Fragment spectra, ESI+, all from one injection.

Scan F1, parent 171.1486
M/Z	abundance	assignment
55.055	8	C4H7+
72.045	61	C3H6NO+ loss of C6H13N
83.086	17	C6H11+ loss of C3H8N2O
88.954	13
89.071	78	C3H9N2O+ loss of C6H10
97.009	6
128.021	7
148.020	6
148.977	10
171.149	100	C9H19N2O+ (precursor)
Interpretation: Likely formula C9H18N2O ([M+H]+, ion C9H19N2O+). Eluted at 454 s.
Candidates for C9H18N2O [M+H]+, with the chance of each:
  49% 3-Cyclohexyl-1,1-dimethylurea, CN(C)C(=O)NC1CCCCC1
  51% other

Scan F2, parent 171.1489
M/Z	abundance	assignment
55.056	6	C4H7+
72.045	60	C3H6NO+ loss of C6H13N
83.086	17	C6H11+ loss of C3H8N2O
88.953	10
89.072	68	C3H9N2O+ loss of C6H10
97.009	5
128.021	3
148.021	6
148.977	8
171.149	100	C9H19N2O+ (precursor)
Interpretation: Likely formula C9H18N2O ([M+H]+, ion C9H19N2O+). Eluted at 475 s.
Candidates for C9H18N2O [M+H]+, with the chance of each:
  49% 3-Cyclohexyl-1,1-dimethylurea, CN(C)C(=O)NC1CCCCC1
  51% other

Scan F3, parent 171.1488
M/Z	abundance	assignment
55.055	9	C4H7+
72.045	62	C3H6NO+ loss of C6H13N
83.086	20	C6H11+ loss of C3H8N2O
88.953	12
89.071	71	C3H9N2O+ loss of C6H10
90.076	3
97.009	6
148.019	4
148.979	5
171.149	100	C9H19N2O+ (precursor)
Interpretation: Likely formula C9H18N2O ([M+H]+, ion C9H19N2O+). Eluted at 516 s.
Candidates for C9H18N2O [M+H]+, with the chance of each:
  50% 3-Cyclohexyl-1,1-dimethylurea, CN(C)C(=O)NC1CCCCC1
  50% other

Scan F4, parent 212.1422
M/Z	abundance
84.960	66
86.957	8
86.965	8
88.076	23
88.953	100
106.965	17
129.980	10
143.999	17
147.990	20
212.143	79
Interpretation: No annotation. Eluted at 475 s.

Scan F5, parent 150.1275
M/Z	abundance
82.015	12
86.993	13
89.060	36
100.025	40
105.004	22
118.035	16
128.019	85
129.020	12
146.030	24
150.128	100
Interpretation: Unknown. Eluted at 462 s.

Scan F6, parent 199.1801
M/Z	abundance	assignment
74.097	100	C4H12N+
90.977	27
100.076	29	C5H10NO+ loss of C6H13N
106.994	21
125.003	46
128.952	13
146.963	7
158.005	17
176.015	7
199.181	44	C11H23N2O+ (precursor)
Interpretation: Likely formula C11H22N2O ([M+H]+, ion C11H23N2O+). Likely class: Organic carbonic acids and derivatives. Eluted at 558 s.
Candidates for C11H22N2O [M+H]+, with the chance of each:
  36% 3-cyclohexyl-1,1-diethylurea, CCN(CC)C(=O)NC1CCCCC1
  64% other

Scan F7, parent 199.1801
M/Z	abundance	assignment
74.097	100	C4H12N+
83.087	13	C6H11+
90.978	24
100.076	30	C5H10NO+ loss of C6H13N
106.992	30
125.003	47
128.953	19
146.963	6
158.005	21
199.184	38	C11H23N2O+ (precursor)
Interpretation: Likely formula C11H22N2O ([M+H]+, ion C11H23N2O+). Likely class: Organic carbonic acids and derivatives. Eluted at 440 s.
Candidates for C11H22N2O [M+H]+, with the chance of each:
  36% 3-cyclohexyl-1,1-diethylurea, CCN(CC)C(=O)NC1CCCCC1
  64% other

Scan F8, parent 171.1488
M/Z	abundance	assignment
55.056	7	C4H7+
72.045	61	C3H6NO+ loss of C6H13N
83.086	19	C6H11+ loss of C3H8N2O
88.953	11
89.072	68	C3H9N2O+ loss of C6H10
97.009	7
128.020	4
148.021	5
148.977	9
171.149	100	C9H19N2O+ (precursor)
Interpretation: Likely formula C9H18N2O ([M+H]+, ion C9H19N2O+). Eluted at 444 s.
Candidates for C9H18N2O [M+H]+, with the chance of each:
  49% 3-Cyclohexyl-1,1-dimethylurea, CN(C)C(=O)NC1CCCCC1
  51% other

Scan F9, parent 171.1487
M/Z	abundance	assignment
55.056	7	C4H7+
72.045	66	C3H6NO+ loss of C6H13N
83.087	14	C6H11+ loss of C3H8N2O
88.953	12
89.071	72	C3H9N2O+ loss of C6H10
90.075	4
97.009	6
148.020	5
148.979	5
171.149	100	C9H19N2O+ (precursor)
Interpretation: Likely formula C9H18N2O ([M+H]+, ion C9H19N2O+). Eluted at 548 s.
Candidates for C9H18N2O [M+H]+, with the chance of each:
  50% 3-Cyclohexyl-1,1-dimethylurea, CN(C)C(=O)NC1CCCCC1
  50% other

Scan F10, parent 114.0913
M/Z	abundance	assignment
55.056	7	C4H7+ loss of C2H5NO
69.046	8
69.071	4	C5H9+ loss of CH3NO
70.066	23	C4H8N+ loss of C2H4O
71.030	38
72.082	42	C4H10N+ loss of C2H2O
74.097	85
80.036	12
96.082	24	C6H10N+ loss of H2O
114.092	100	C6H12NO+ (precursor)
Interpretation: Likely formula C6H11NO ([M+H]+, ion C6H12NO+). Eluted at 459 s.
Candidates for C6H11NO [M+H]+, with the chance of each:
  39% Caprolactam, OC1=NCCCCC1
  3% azepan-4-one, O=C1CCCNCC1
  3% 2-Acetylpyrrolidine, CC(=O)C1CCCN1
  55% other

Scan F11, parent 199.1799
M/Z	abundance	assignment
74.097	100	C4H12N+
90.977	31
100.076	30	C5H10NO+ loss of C6H13N
106.993	17
125.003	45
128.952	16
158.005	14
158.156	19	C9H20NO+ loss of C2H3N
176.016	6
199.180	34	C11H23N2O+ (precursor)
Interpretation: Likely formula C11H22N2O ([M+H]+, ion C11H23N2O+). Likely class: Organic carbonic acids and derivatives. Eluted at 590 s.
Candidates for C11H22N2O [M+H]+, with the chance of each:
  36% 3-cyclohexyl-1,1-diethylurea, CCN(CC)C(=O)NC1CCCCC1
  64% other

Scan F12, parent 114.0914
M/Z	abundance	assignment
69.046	8
69.071	7	C5H9+ loss of CH3NO
70.066	13	C4H8N+ loss of C2H4O
71.030	35
72.029	4
72.082	33	C4H10N+ loss of C2H2O
74.097	61
80.035	12
96.082	20	C6H10N+ loss of H2O
114.092	100	C6H12NO+ (precursor)
Interpretation: Likely formula C6H11NO ([M+H]+, ion C6H12NO+). Eluted at 412 s.
Candidates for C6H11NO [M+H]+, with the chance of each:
  38% Caprolactam, OC1=NCCCCC1
  3% azepan-4-one, O=C1CCCNCC1
  3% 2-Acetylpyrrolidine, CC(=O)C1CCCN1
  56% other

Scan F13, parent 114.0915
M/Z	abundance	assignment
55.056	8	C4H7+ loss of C2H5NO
69.046	14
69.071	4	C5H9+ loss of CH3NO
70.066	25	C4H8N+ loss of C2H4O
71.030	57
72.082	42	C4H10N+ loss of C2H2O
74.097	78
80.035	16
96.081	25	C6H10N+ loss of H2O
114.092	100	C6H12NO+ (precursor)
Interpretation: Likely formula C6H11NO ([M+H]+, ion C6H12NO+). Eluted at 488 s.
Candidates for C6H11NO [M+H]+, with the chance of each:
  39% Caprolactam, OC1=NCCCCC1
  3% azepan-4-one, O=C1CCCNCC1
  3% 2-Acetylpyrrolidine, CC(=O)C1CCCN1
  55% other

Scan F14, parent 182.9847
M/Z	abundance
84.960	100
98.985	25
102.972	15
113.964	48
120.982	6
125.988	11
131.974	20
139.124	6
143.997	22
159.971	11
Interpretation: Not annotated. Eluted at 527 s.

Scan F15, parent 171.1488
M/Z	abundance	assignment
55.056	8	C4H7+
72.045	63	C3H6NO+ loss of C6H13N
83.087	21	C6H11+ loss of C3H8N2O
88.953	11
89.072	78	C3H9N2O+ loss of C6H10
97.009	5
128.021	6
148.020	5
148.979	8
171.149	100	C9H19N2O+ (precursor)
Interpretation: Likely formula C9H18N2O ([M+H]+, ion C9H19N2O+). Eluted at 496 s.
Candidates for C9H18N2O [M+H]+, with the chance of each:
  50% 3-Cyclohexyl-1,1-dimethylurea, CN(C)C(=O)NC1CCCCC1
  50% other

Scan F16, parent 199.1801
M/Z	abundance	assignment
74.097	100	C4H12N+
83.087	7	C6H11+
90.978	32
100.076	32	C5H10NO+ loss of C6H13N
106.994	22
125.003	51
128.952	9
158.005	17
158.155	8	C9H20NO+ loss of C2H3N
199.180	44	C11H23N2O+ (precursor)
Interpretation: Likely formula C11H22N2O ([M+H]+, ion C11H23N2O+). Likely class: Organic carbonic acids and derivatives. Eluted at 601 s.
Candidates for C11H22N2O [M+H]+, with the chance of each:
  36% 3-cyclohexyl-1,1-diethylurea, CCN(CC)C(=O)NC1CCCCC1
  64% other

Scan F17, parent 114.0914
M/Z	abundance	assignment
55.055	4	C4H7+ loss of C2H5NO
69.046	9
70.066	30	C4H8N+ loss of C2H4O
71.030	71
72.029	10
72.082	47	C4H10N+ loss of C2H2O
74.097	95
80.035	15
96.081	35	C6H10N+ loss of H2O
114.092	100	C6H12NO+ (precursor)
Interpretation: Likely formula C6H11NO ([M+H]+, ion C6H12NO+). Eluted at 555 s.
Candidates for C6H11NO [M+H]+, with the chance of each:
  39% Caprolactam, OC1=NCCCCC1
  3% azepan-4-one, O=C1CCCNCC1
  3% 2-Acetylpyrrolidine, CC(=O)C1CCCN1
  55% other

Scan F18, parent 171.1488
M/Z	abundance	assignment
55.055	8	C4H7+
72.045	58	C3H6NO+ loss of C6H13N
83.087	16	C6H11+ loss of C3H8N2O
88.954	9
89.072	67	C3H9N2O+ loss of C6H10
97.009	5
128.021	5
130.018	4
148.977	9
171.149	100	C9H19N2O+ (precursor)
Interpretation: Likely formula C9H18N2O ([M+H]+, ion C9H19N2O+). Eluted at 423 s.
Candidates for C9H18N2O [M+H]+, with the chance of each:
  49% 3-Cyclohexyl-1,1-dimethylurea, CN(C)C(=O)NC1CCCCC1
  51% other

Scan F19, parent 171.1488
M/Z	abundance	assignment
55.056	7	C4H7+
72.045	60	C3H6NO+ loss of C6H13N
83.086	17	C6H11+ loss of C3H8N2O
88.953	8
89.072	70	C3H9N2O+ loss of C6H10
97.009	6
128.021	5
148.020	5
148.979	7
171.149	100	C9H19N2O+ (precursor)
Interpretation: Likely formula C9H18N2O ([M+H]+, ion C9H19N2O+). Eluted at 413 s.
Candidates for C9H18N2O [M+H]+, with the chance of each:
  50% 3-Cyclohexyl-1,1-dimethylurea, CN(C)C(=O)NC1CCCCC1
  50% other

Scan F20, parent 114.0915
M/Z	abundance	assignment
69.071	3	C5H9+ loss of CH3NO
70.066	18	C4H8N+ loss of C2H4O
71.030	37
72.029	7
72.082	43	C4H10N+ loss of C2H2O
74.097	58
79.056	4	C6H7+ loss of H2O + NH3
80.036	11
96.081	29	C6H10N+ loss of H2O
114.092	100	C6H12NO+ (precursor)
Interpretation: Likely formula C6H11NO ([M+H]+, ion C6H12NO+). Eluted at 422 s.
Candidates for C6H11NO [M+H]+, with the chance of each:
  39% Caprolactam, OC1=NCCCCC1
  3% azepan-4-one, O=C1CCCNCC1
  3% 2-Acetylpyrrolidine, CC(=O)C1CCCN1
  55% other

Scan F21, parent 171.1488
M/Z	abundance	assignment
55.055	9	C4H7+
72.045	62	C3H6NO+ loss of C6H13N
83.086	19	C6H11+ loss of C3H8N2O
88.953	10
89.072	71	C3H9N2O+ loss of C6H10
97.009	5
128.021	3
148.020	4
148.977	8
171.149	100	C9H19N2O+ (precursor)
Interpretation: Likely formula C9H18N2O ([M+H]+, ion C9H19N2O+). Eluted at 558 s.
Candidates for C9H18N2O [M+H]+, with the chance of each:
  50% 3-Cyclohexyl-1,1-dimethylurea, CN(C)C(=O)NC1CCCCC1
  50% other

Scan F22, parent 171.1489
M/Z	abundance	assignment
55.055	7	C4H7+
72.045	63	C3H6NO+ loss of C6H13N
83.086	19	C6H11+ loss of C3H8N2O
88.953	10
89.072	73	C3H9N2O+ loss of C6H10
97.009	6
128.021	4
148.020	5
148.977	8
171.149	100	C9H19N2O+ (precursor)
Interpretation: Likely formula C9H18N2O ([M+H]+, ion C9H19N2O+). Eluted at 506 s.
Candidates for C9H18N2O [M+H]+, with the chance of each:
  50% 3-Cyclohexyl-1,1-dimethylurea, CN(C)C(=O)NC1CCCCC1
  50% other

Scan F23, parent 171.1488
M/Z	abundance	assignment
55.055	10	C4H7+
72.045	64	C3H6NO+ loss of C6H13N
83.086	17	C6H11+ loss of C3H8N2O
88.954	9
89.072	70	C3H9N2O+ loss of C6H10
128.021	7
130.009	4
148.020	3
148.979	8
171.149	100	C9H19N2O+ (precursor)
Interpretation: Likely formula C9H18N2O ([M+H]+, ion C9H19N2O+). Eluted at 537 s.
Candidates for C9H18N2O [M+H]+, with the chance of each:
  50% 3-Cyclohexyl-1,1-dimethylurea, CN(C)C(=O)NC1CCCCC1
  50% other

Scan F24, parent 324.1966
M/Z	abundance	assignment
70.066	7	C4H8N+
97.090	9
98.097	37	C6H12N+
123.024	62
126.092	49	C7H12NO+
206.098	100	C15H12N+
207.103	10
250.127	14
306.190	15
324.197	44	C21H26NO2+ (precursor)
Interpretation: Best formula C21H25NO2 as [M+H]+; not identified further. Eluted at 405 s.

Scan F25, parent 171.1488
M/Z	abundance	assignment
55.056	7	C4H7+
72.045	61	C3H6NO+ loss of C6H13N
83.086	19	C6H11+ loss of C3H8N2O
88.953	13
89.072	75	C3H9N2O+ loss of C6H10
97.009	4
130.018	5
148.020	6
148.977	9
171.149	100	C9H19N2O+ (precursor)
Interpretation: Likely formula C9H18N2O ([M+H]+, ion C9H19N2O+). Eluted at 485 s.
Candidates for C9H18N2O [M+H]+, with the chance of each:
  49% 3-Cyclohexyl-1,1-dimethylurea, CN(C)C(=O)NC1CCCCC1
  51% other

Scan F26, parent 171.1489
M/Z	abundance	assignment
55.055	3	C4H7+
72.045	44	C3H6NO+ loss of C6H13N
83.086	10	C6H11+ loss of C3H8N2O
88.954	10
89.072	65	C3H9N2O+ loss of C6H10
128.021	6
130.009	3
148.020	6
148.979	8
171.149	100	C9H19N2O+ (precursor)
Interpretation: Likely formula C9H18N2O ([M+H]+, ion C9H19N2O+). Eluted at 527 s.
Candidates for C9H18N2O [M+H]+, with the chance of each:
  49% 3-Cyclohexyl-1,1-dimethylurea, CN(C)C(=O)NC1CCCCC1
  51% other

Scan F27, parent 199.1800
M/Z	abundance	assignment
72.046	7	C3H6NO+
74.097	100	C4H12N+
90.977	32
100.076	29	C5H10NO+ loss of C6H13N
106.992	24
125.003	45
128.952	8
158.005	20
176.016	7
199.180	35	C11H23N2O+ (precursor)
Interpretation: Likely formula C11H22N2O ([M+H]+, ion C11H23N2O+). Likely class: Organic carbonic acids and derivatives. Eluted at 580 s.
Candidates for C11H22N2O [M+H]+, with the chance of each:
  36% 3-cyclohexyl-1,1-diethylurea, CCN(CC)C(=O)NC1CCCCC1
  64% other

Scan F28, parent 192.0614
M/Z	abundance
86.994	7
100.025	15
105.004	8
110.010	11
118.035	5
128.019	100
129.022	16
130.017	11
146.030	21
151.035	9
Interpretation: No confident match or formula. Eluted at 416 s.

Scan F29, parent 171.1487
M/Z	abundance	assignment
55.056	9	C4H7+
72.045	69	C3H6NO+ loss of C6H13N
83.087	22	C6H11+ loss of C3H8N2O
88.954	9
89.071	79	C3H9N2O+ loss of C6H10
90.076	3
97.009	5
128.020	4
148.979	6
171.149	100	C9H19N2O+ (precursor)
Interpretation: Likely formula C9H18N2O ([M+H]+, ion C9H19N2O+). Eluted at 589 s.
Candidates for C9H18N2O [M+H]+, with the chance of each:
  50% 3-Cyclohexyl-1,1-dimethylurea, CN(C)C(=O)NC1CCCCC1
  50% other

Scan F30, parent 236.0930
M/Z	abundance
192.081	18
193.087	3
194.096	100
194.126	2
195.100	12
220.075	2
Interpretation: Unknown. Eluted at 456 s.

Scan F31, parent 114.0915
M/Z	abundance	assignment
62.025	4
69.046	6
70.066	21	C4H8N+ loss of C2H4O
71.030	41
72.029	7
72.082	36	C4H10N+ loss of C2H2O
74.097	59
80.035	21
96.081	21	C6H10N+ loss of H2O
114.092	100	C6H12NO+ (precursor)
Interpretation: Likely formula C6H11NO ([M+H]+, ion C6H12NO+). Eluted at 432 s.
Candidates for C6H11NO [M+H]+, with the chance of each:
  39% Caprolactam, OC1=NCCCCC1
  3% azepan-4-one, O=C1CCCNCC1
  3% 2-Acetylpyrrolidine, CC(=O)C1CCCN1
  55% other

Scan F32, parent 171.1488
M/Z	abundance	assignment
55.055	9	C4H7+
72.045	64	C3H6NO+ loss of C6H13N
83.086	18	C6H11+ loss of C3H8N2O
88.953	10
89.071	74	C3H9N2O+ loss of C6H10
93.071	2
97.009	7
148.019	3
148.979	5
171.149	100	C9H19N2O+ (precursor)
Interpretation: Likely formula C9H18N2O ([M+H]+, ion C9H19N2O+). Eluted at 610 s.
Candidates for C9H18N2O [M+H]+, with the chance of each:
  50% 3-Cyclohexyl-1,1-dimethylurea, CN(C)C(=O)NC1CCCCC1
  50% other

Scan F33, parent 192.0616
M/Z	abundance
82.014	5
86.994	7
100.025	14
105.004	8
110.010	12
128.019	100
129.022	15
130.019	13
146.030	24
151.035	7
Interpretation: Unknown. Eluted at 437 s.

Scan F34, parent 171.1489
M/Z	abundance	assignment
55.055	8	C4H7+
72.045	55	C3H6NO+ loss of C6H13N
83.086	18	C6H11+ loss of C3H8N2O
88.953	9
89.072	69	C3H9N2O+ loss of C6H10
97.009	6
128.021	4
130.018	3
148.979	7
171.149	100	C9H19N2O+ (precursor)
Interpretation: Likely formula C9H18N2O ([M+H]+, ion C9H19N2O+). Eluted at 465 s.
Candidates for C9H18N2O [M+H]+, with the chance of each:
  49% 3-Cyclohexyl-1,1-dimethylurea, CN(C)C(=O)NC1CCCCC1
  51% other

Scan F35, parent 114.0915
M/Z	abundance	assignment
69.046	12
69.071	4	C5H9+ loss of CH3NO
70.066	31	C4H8N+ loss of C2H4O
71.030	52
72.082	40	C4H10N+ loss of C2H2O
74.097	90
79.056	8	C6H7+ loss of H2O + NH3
80.036	12
96.082	28	C6H10N+ loss of H2O
114.092	100	C6H12NO+ (precursor)
Interpretation: Likely formula C6H11NO ([M+H]+, ion C6H12NO+). Eluted at 509 s.
Candidates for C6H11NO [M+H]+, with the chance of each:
  39% Caprolactam, OC1=NCCCCC1
  3% azepan-4-one, O=C1CCCNCC1
  3% 2-Acetylpyrrolidine, CC(=O)C1CCCN1
  55% other

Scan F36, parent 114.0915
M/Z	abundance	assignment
69.046	8
69.071	4	C5H9+ loss of CH3NO
70.066	19	C4H8N+ loss of C2H4O
71.030	37
72.029	4
72.081	35	C4H10N+ loss of C2H2O
74.097	72
80.035	15
96.081	21	C6H10N+ loss of H2O
114.092	100	C6H12NO+ (precursor)
Interpretation: Likely formula C6H11NO ([M+H]+, ion C6H12NO+). Eluted at 447 s.
Candidates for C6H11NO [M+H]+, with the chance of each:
  39% Caprolactam, OC1=NCCCCC1
  3% azepan-4-one, O=C1CCCNCC1
  3% 2-Acetylpyrrolidine, CC(=O)C1CCCN1
  55% other

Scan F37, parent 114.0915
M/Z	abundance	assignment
55.055	5	C4H7+ loss of C2H5NO
69.046	16
70.066	23	C4H8N+ loss of C2H4O
71.030	44
72.081	46	C4H10N+ loss of C2H2O
74.097	90
79.055	9	C6H7+ loss of H2O + NH3
80.036	17
96.081	23	C6H10N+ loss of H2O
114.092	100	C6H12NO+ (precursor)
Interpretation: Likely formula C6H11NO ([M+H]+, ion C6H12NO+). Eluted at 499 s.
Candidates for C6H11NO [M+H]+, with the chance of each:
  39% Caprolactam, OC1=NCCCCC1
  3% azepan-4-one, O=C1CCCNCC1
  3% 2-Acetylpyrrolidine, CC(=O)C1CCCN1
  55% other

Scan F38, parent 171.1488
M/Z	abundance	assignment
55.055	9	C4H7+
72.045	62	C3H6NO+ loss of C6H13N
83.086	17	C6H11+ loss of C3H8N2O
88.953	11
89.072	77	C3H9N2O+ loss of C6H10
128.021	7
130.010	4
148.020	5
148.977	9
171.149	100	C9H19N2O+ (precursor)
Interpretation: Likely formula C9H18N2O ([M+H]+, ion C9H19N2O+). Eluted at 434 s.
Candidates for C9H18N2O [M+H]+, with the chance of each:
  49% 3-Cyclohexyl-1,1-dimethylurea, CN(C)C(=O)NC1CCCCC1
  51% other

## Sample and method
Study organism: Law enforcement seizures, Powder
Sample: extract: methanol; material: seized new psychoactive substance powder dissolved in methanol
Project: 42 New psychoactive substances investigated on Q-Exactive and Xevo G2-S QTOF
Tags: new psychoactive substances, NPS, data dependent acquisition, data independent acquisition
Accession: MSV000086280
